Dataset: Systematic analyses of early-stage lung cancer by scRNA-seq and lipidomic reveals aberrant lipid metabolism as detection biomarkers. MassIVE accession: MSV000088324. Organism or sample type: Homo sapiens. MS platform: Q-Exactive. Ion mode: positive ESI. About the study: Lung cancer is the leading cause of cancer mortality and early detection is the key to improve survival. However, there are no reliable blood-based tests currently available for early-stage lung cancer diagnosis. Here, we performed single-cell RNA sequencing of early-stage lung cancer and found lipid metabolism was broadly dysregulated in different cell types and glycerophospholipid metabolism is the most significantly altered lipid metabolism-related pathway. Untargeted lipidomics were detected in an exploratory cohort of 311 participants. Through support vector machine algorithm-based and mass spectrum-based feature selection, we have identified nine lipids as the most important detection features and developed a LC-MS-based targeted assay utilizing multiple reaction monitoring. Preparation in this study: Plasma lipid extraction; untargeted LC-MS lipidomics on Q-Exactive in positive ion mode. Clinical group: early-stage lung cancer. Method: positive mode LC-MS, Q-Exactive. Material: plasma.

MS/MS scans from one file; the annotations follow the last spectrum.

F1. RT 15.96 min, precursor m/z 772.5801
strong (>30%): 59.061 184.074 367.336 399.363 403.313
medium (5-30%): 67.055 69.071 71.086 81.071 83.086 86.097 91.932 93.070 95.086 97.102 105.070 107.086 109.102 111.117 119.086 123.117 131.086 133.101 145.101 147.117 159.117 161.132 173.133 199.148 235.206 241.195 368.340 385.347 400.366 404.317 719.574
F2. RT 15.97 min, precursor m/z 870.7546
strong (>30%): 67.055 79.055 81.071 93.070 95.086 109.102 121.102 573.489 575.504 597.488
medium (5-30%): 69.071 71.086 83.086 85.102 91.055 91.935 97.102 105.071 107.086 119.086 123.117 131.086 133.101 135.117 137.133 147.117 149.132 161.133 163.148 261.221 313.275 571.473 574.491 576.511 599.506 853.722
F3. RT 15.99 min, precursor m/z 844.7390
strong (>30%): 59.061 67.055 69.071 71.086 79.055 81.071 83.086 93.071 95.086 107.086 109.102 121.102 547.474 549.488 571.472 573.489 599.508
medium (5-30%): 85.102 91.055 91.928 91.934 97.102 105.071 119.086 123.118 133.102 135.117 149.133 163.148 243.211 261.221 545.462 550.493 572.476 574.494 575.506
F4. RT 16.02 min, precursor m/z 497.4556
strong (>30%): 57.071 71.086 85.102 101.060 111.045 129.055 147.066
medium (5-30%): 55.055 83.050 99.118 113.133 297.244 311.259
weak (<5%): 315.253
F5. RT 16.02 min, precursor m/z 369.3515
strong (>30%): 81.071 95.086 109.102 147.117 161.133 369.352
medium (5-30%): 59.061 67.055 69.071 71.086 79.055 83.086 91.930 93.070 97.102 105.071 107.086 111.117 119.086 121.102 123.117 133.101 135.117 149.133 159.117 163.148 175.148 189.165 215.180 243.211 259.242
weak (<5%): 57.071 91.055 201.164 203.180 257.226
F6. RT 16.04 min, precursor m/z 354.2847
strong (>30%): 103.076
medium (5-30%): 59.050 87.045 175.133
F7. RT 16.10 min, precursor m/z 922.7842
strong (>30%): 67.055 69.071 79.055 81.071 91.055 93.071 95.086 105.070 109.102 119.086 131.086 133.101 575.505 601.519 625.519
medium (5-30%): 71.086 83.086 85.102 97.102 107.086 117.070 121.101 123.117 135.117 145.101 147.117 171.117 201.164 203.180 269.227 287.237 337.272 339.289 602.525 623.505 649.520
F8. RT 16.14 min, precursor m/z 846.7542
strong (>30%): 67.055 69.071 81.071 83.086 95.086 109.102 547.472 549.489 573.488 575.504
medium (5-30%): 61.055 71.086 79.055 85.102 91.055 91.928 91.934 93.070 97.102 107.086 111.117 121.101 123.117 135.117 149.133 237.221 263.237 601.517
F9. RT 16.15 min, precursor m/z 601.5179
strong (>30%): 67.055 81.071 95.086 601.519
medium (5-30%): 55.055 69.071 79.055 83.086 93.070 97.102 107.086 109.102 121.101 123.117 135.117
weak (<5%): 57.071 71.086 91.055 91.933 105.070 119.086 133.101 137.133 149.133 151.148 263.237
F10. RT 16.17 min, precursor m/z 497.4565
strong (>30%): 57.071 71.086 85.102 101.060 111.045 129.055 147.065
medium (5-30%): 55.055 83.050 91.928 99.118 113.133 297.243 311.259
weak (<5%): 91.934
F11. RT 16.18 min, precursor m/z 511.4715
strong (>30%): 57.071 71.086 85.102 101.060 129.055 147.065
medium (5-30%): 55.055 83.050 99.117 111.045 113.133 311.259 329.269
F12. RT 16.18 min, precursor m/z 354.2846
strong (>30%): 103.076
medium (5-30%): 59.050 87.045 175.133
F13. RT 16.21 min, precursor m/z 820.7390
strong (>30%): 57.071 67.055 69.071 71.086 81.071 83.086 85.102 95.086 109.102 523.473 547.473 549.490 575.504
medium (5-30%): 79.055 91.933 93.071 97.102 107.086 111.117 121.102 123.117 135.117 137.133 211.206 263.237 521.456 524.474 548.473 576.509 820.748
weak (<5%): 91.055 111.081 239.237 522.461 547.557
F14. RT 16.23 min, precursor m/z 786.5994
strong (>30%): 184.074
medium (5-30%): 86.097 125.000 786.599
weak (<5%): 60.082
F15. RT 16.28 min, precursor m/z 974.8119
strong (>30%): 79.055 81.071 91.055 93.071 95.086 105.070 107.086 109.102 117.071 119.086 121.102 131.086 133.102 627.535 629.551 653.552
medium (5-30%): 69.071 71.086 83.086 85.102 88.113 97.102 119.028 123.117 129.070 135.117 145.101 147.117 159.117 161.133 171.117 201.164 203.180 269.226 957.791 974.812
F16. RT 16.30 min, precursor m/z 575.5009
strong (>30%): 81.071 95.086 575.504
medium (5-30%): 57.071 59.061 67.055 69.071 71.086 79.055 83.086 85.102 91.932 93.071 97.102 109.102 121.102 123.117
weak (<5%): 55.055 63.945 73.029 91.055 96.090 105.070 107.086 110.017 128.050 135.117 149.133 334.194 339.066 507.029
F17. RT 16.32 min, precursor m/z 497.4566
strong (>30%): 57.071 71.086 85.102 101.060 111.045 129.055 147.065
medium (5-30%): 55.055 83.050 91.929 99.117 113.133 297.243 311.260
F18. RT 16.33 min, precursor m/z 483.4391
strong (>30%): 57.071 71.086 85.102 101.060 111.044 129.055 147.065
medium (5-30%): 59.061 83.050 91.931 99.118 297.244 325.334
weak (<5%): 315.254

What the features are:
F1 (772.5801): Precursor ion composition C43H83NO8P+; no structure assigned.
Fragment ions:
  67.055 C5H7+
  69.071 C5H9+
  71.086 C5H11+
  81.071 C6H9+
  83.086 C6H11+
  86.097 C5H12N+
  93.070 C7H9+
  95.086 C7H11+
  97.102 C7H13+
  105.070 C8H9+
  107.086 C8H11+
  109.102 C8H13+
  111.117 C8H15+
  119.086 C9H11+
  123.117 C9H15+
  131.086 C10H11+
  133.101 C10H13+
  145.101 C11H13+
  147.117 C11H15+
  159.117 C12H15+
  161.132 C12H17+
  173.133 C13H17+
  184.074 C5H15NO4P+
  199.148 C15H19+
  235.206 C16H27O+
  241.195 C18H25+
  367.336 C27H43+
  385.347 C27H45O+
  399.363 C28H47O+
F2 (870.7546): Level 3: TG 52:5 | C55H96O6 | [M+NH4]+.
Fragment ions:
  67.055 C5H7+
  69.071 C5H9+
  71.086 C5H11+
  79.055 C6H7+
  81.071 C6H9+
  83.086 C6H11+
  85.102 C6H13+
  91.055 C7H7+
  93.070 C7H9+
  95.086 C7H11+
  97.102 C7H13+
  105.071 C8H9+
  107.086 C8H11+
  109.102 C8H13+
  119.086 C9H11+
  121.102 C9H13+
  123.117 C9H15+
  131.086 C10H11+
  133.101 C10H13+
  135.117 C10H15+
  137.133 C10H17+
  147.117 C11H15+
  149.132 C11H17+
  161.133 C12H17+
  163.148 C12H19+
  261.221 C18H29O+
  313.275 C19H37O3+
  571.473 C37H63O4+
  573.489 C37H65O4+
  575.504 C37H67O4+
  597.488 C39H65O4+
  599.506 C39H67O4+
F3 (844.7390): Lipid: TG 50:4 (C53H94O6, [M+NH4]+).
Fragment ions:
  67.055 C5H7+
  69.071 C5H9+
  71.086 C5H11+
  79.055 C6H7+
  81.071 C6H9+
  83.086 C6H11+
  85.102 C6H13+
  91.055 C7H7+
  93.071 C7H9+
  95.086 C7H11+
  97.102 C7H13+
  105.071 C8H9+
  107.086 C8H11+
  109.102 C8H13+
  119.086 C9H11+
  121.102 C9H13+
  123.118 C9H15+
  133.102 C10H13+
  135.117 C10H15+
  149.133 C11H17+
  163.148 C12H19+
  243.211 C18H27+
  261.221 C18H29O+
  545.462 C35H61O4+
  547.474 C35H63O4+
  549.488 C35H65O4+
  571.472 C37H63O4+
  573.489 C37H65O4+
  575.506 C37H67O4+
  599.508 C39H67O4+
F4 (497.4556): Composition C31H61O4+; not identified further. Class: Fatty Acyls.
Fragment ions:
  55.055 C4H7+
  57.071 C4H9+
  71.086 C5H11+
  83.050 C5H7O+
  85.102 C6H13+
  99.118 C7H15+
  101.060 C5H9O2+
  111.045 C6H7O2+
  113.133 C8H17+
  129.055 C6H9O3+
  147.066 C6H11O4+
  297.244 C18H33O3+
  311.259 C19H35O3+
  315.253 C18H35O4+
F5 (369.3515): Composition C27H45+; not identified further. Class: Steroids and steroid derivatives.
Fragment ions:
  57.071 C4H9+
  67.055 C5H7+
  69.071 C5H9+
  71.086 C5H11+
  79.055 C6H7+
  81.071 C6H9+
  83.086 C6H11+
  91.055 C7H7+
  93.070 C7H9+
  95.086 C7H11+
  97.102 C7H13+
  105.071 C8H9+
  107.086 C8H11+
  109.102 C8H13+
  111.117 C8H15+
  119.086 C9H11+
  121.102 C9H13+
  123.117 C9H15+
  133.101 C10H13+
  135.117 C10H15+
  147.117 C11H15+
  149.133 C11H17+
  159.117 C12H15+
  161.133 C12H17+
  163.148 C12H19+
  175.148 C13H19+
  189.165 C14H21+
  201.164 C15H21+
  203.180 C15H23+
  215.180 C16H23+
  243.211 C18H27+
  257.226 C19H29+
  259.242 C19H31+
  369.352 C27H45+ (precursor)
F6 (354.2847): C17H40NO6+; most likely C17H36O6 as [M+NH4]+. No structure assigned. Class: Organooxygen compounds.
Fragment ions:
  59.050 C3H7O+
  87.045 C4H7O2+
  103.076 C5H11O2+
  175.133 C9H19O3+
Candidates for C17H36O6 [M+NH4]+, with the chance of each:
  CCCCOCCOCCOCOCCOCCOCCCC, p=0.42
  not listed, p=0.58
F7 (922.7842): triacylglycerol; TG 56:7; C59H100O6; [M+NH4]+. Sum composition; the individual chains are not resolved.
Fragment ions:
  67.055 C5H7+
  69.071 C5H9+
  71.086 C5H11+
  79.055 C6H7+
  81.071 C6H9+
  83.086 C6H11+
  85.102 C6H13+
  91.055 C7H7+
  93.071 C7H9+
  95.086 C7H11+
  97.102 C7H13+
  105.070 C8H9+
  107.086 C8H11+
  109.102 C8H13+
  117.070 C9H9+
  119.086 C9H11+
  121.101 C9H13+
  123.117 C9H15+
  131.086 C10H11+
  133.101 C10H13+
  135.117 C10H15+
  145.101 C11H13+
  147.117 C11H15+
  171.117 C13H15+
  201.164 C15H21+
  203.180 C15H23+
  269.227 C20H29+
  287.237 C20H31O+
  339.289 C21H39O3+
  575.505 C37H67O4+
  601.519 C39H69O4+
  623.505 C41H67O4+
  625.519 C41H69O4+
  649.520 C43H69O4+
F8 (846.7542): triacylglycerol; TG 50:3; C53H96O6; [M+NH4]+.
Fragment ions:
  67.055 C5H7+
  69.071 C5H9+
  71.086 C5H11+
  79.055 C6H7+
  81.071 C6H9+
  83.086 C6H11+
  85.102 C6H13+
  91.055 C7H7+
  93.070 C7H9+
  95.086 C7H11+
  97.102 C7H13+
  107.086 C8H11+
  109.102 C8H13+
  111.117 C8H15+
  121.101 C9H13+
  123.117 C9H15+
  135.117 C10H15+
  149.133 C11H17+
  237.221 C16H29O+
  263.237 C18H31O+
  547.472 C35H63O4+
  549.489 C35H65O4+
  573.488 C37H65O4+
  575.504 C37H67O4+
  601.517 C39H69O4+
F9 (601.5179): C39H69O4+; most likely C39H70O5 as [M+H-H2O]+. No structure assigned. Class: Glycerolipids.
Fragment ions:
  55.055 C4H7+
  57.071 C4H9+
  67.055 C5H7+
  69.071 C5H9+
  71.086 C5H11+
  79.055 C6H7+
  81.071 C6H9+
  83.086 C6H11+
  91.055 C7H7+
  93.070 C7H9+
  95.086 C7H11+
  97.102 C7H13+
  105.070 C8H9+
  107.086 C8H11+
  109.102 C8H13+
  119.086 C9H11+
  121.101 C9H13+
  123.117 C9H15+
  133.101 C10H13+
  135.117 C10H15+
  137.133 C10H17+
  149.133 C11H17+
  151.148 C11H19+
  263.237 C18H31O+
  601.519 C39H69O4+ (precursor)
F10 (497.4565): Composition C31H61O4+; not identified further. Class: Fatty Acyls.
Fragment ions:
  55.055 C4H7+
  57.071 C4H9+
  71.086 C5H11+
  83.050 C5H7O+
  85.102 C6H13+
  99.118 C7H15+
  101.060 C5H9O2+
  111.045 C6H7O2+
  113.133 C8H17+
  129.055 C6H9O3+
  147.065 C6H11O4+
  297.243 C18H33O3+
  311.259 C19H35O3+
F11 (511.4715): Composition C32H63O4+; not identified further. Class: Fatty Acyls.
Fragment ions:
  55.055 C4H7+
  57.071 C4H9+
  71.086 C5H11+
  83.050 C5H7O+
  85.102 C6H13+
  99.117 C7H15+
  101.060 C5H9O2+
  111.045 C6H7O2+
  113.133 C8H17+
  129.055 C6H9O3+
  147.065 C6H11O4+
  311.259 C19H35O3+
  329.269 C19H37O4+
F12 (354.2846): C17H40NO6+; most likely C17H36O6 as [M+NH4]+. No structure assigned. Class: Organooxygen compounds.
Fragment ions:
  59.050 C3H7O+
  87.045 C4H7O2+
  103.076 C5H11O2+
  175.133 C9H19O3+
Candidates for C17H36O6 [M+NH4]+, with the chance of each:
  CCCCOCCOCCOCOCCOCCOCCCC, p=0.42
  not listed, p=0.58
F13 (820.7390): Composition C51H98NO6+; not identified further. Class: Glycerolipids.
Fragment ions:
  57.071 C4H9+
  67.055 C5H7+
  69.071 C5H9+
  71.086 C5H11+
  79.055 C6H7+
  81.071 C6H9+
  83.086 C6H11+
  85.102 C6H13+
  91.055 C7H7+
  93.071 C7H9+
  95.086 C7H11+
  97.102 C7H13+
  107.086 C8H11+
  109.102 C8H13+
  111.081 C7H11O+
  111.117 C8H15+
  121.102 C9H13+
  123.117 C9H15+
  135.117 C10H15+
  137.133 C10H17+
  211.206 C14H27O+
  239.237 C16H31O+
  263.237 C18H31O+
  521.456 C33H61O4+
  523.473 C33H63O4+
  547.473 C35H63O4+
  549.490 C35H65O4+
  575.504 C37H67O4+
  820.748 C51H98NO6+ (precursor)
F14 (786.5994): phosphatidylcholine; PC 36:2; C44H84NO8P; [M+H]+.
Fragment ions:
  60.082 C3H10N+
  86.097 C5H12N+
  125.000 C2H6O4P+
  184.074 C5H15NO4P+
  786.599 C44H85NO8P+ (precursor)
F15 (974.8119): Composition C63H108NO6+; not identified further. Class: Glycerolipids.
Fragment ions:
  69.071 C5H9+
  71.086 C5H11+
  79.055 C6H7+
  81.071 C6H9+
  83.086 C6H11+
  85.102 C6H13+
  91.055 C7H7+
  93.071 C7H9+
  95.086 C7H11+
  97.102 C7H13+
  105.070 C8H9+
  107.086 C8H11+
  109.102 C8H13+
  117.071 C9H9+
  119.086 C9H11+
  121.102 C9H13+
  123.117 C9H15+
  129.070 C10H9+
  131.086 C10H11+
  133.102 C10H13+
  135.117 C10H15+
  145.101 C11H13+
  147.117 C11H15+
  159.117 C12H15+
  161.133 C12H17+
  171.117 C13H15+
  201.164 C15H21+
  203.180 C15H23+
  269.226 C20H29+
  627.535 C41H71O4+
  629.551 C41H73O4+
  653.552 C43H73O4+
  957.791 C63H105O6+
  974.812 C63H108NO6+ (precursor)
F16 (575.5009): C37H67O4+; most likely C37H68O5 as [M+H-H2O]+. No structure assigned. Class: Glycerolipids.
Fragment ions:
  55.055 C4H7+
  57.071 C4H9+
  67.055 C5H7+
  69.071 C5H9+
  71.086 C5H11+
  73.029 C3H5O2+
  79.055 C6H7+
  81.071 C6H9+
  83.086 C6H11+
  85.102 C6H13+
  91.055 C7H7+
  93.071 C7H9+
  95.086 C7H11+
  97.102 C7H13+
  105.070 C8H9+
  107.086 C8H11+
  109.102 C8H13+
  121.102 C9H13+
  123.117 C9H15+
  135.117 C10H15+
  149.133 C11H17+
  575.504 C37H67O4+ (precursor)
F17 (497.4566): Composition C31H61O4+; not identified further. Class: Fatty Acyls.
Fragment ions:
  55.055 C4H7+
  57.071 C4H9+
  71.086 C5H11+
  83.050 C5H7O+
  85.102 C6H13+
  99.117 C7H15+
  101.060 C5H9O2+
  111.045 C6H7O2+
  113.133 C8H17+
  129.055 C6H9O3+
  147.065 C6H11O4+
  297.243 C18H33O3+
  311.260 C19H35O3+
F18 (483.4391): C30H59O4+; most likely C30H58O4 as [M+H]+. No structure assigned. Class: Fatty Acyls.
Fragment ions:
  57.071 C4H9+
  71.086 C5H11+
  83.050 C5H7O+
  85.102 C6H13+
  99.118 C7H15+
  101.060 C5H9O2+
  111.044 C6H7O2+
  129.055 C6H9O3+
  147.065 C6H11O4+
  297.244 C18H33O3+
  315.254 C18H35O4+
Candidates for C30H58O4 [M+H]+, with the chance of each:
  bis(10-methylundecyl) hexanedioate, CC(C)CCCCCCCCCOC(=O)CCCCC(=O)OCCCCCCCCCC(C)C, p=0.24
  didodecyl hexanedioate, CCCCCCCCCCCCOC(=O)CCCCC(=O)OCCCCCCCCCCCC, p=0.09
  bis(2-ethyldecyl) hexanedioate, CCCCCCCCC(CC)COC(=O)CCCCC(=O)OCC(CC)CCCCCCCC, p=0.05
  bis(2-butyloctyl) hexanedioate, CCCCCCC(CCCC)COC(=O)CCCCC(=O)OCC(CCCC)CCCCCC, p=0.04
  not listed, p=0.58
